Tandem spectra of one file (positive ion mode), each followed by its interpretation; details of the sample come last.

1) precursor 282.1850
57.034 265 C3H5O+
57.070 14
69.070 17
71.085 13
81.070 20
83.085 14
89.060 25
95.085 22
97.101 11
99.044 15
99.080 12
108.081 215 C7H10N+
109.101 13
133.086 14
196.112 999 C14H14N+
197.115 82
Annotation: Likely formula C19H23NO ([M+H]+, ion C19H24NO+). (p = 0.98). RT 6.6 min.
Possible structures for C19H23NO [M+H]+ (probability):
31% 2-methyl-1-(4-methylanilino)-1-phenylpentan-3-one, CCC(=O)C(C)C(Nc1ccc(C)cc1)c1ccccc1
69% none of these

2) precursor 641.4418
69.070 245 C5H9+
81.070 334 C6H9+
83.085 233 C6H11+
95.085 647 C7H11+
107.086 381 C8H11+
109.101 373 C8H13+
121.101 232 C9H13+
125.096 230 C8H13O+
137.132 999 C10H17+
155.143 398 C10H19O+
227.125 248
229.159 295 C16H21O+
241.158 351 C17H21O+
281.190 239 C20H25O+
435.326 549 C30H43O2+
605.420 322 C39H57O5+
623.430 991 C39H59O6+
641.439 257 precursor
Annotation: Formula C39H60O7 ([M+H]+), rings plus double bonds: 10. No structure assigned. RT 6.6 min.

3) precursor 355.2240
55.055 234 C4H7+
57.070 512 C4H9+
59.049 44 C3H7O+
83.085 218 C6H11+
98.984 240 H4O4P+
101.096 442 C6H13O+
102.099 12
125.000 62 C2H6O4P+
142.123 25
143.010 157 C2H8O5P+
155.046 14
199.073 999 C6H16O5P+
200.076 33
255.135 297 C10H24O5P+
256.139 15
299.161 145 C12H28O6P+
300.164 12
355.223 115 precursor
Annotation: Likely formula C16H35O6P ([M+H]+, ion C16H36O6P+). Class: Organic phosphoric acids and derivatives. (p = 0.98). RT 6.6 min.
Possible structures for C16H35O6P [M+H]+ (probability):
22% CCCCOCCOP(=O)(OCCCC)OCCOCCCC (in silico)
78% none of these

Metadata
Source given for the study: built environment
Instrument: Q Exactive
This injection: extract: 50% ethanol; surface location: floor_addIfOfficeOrLab; setting: teaching building; method: C18 positive ESI Q Exactive Plus; material: metal surface swab
Dataset: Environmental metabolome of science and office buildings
Keywords: built environment
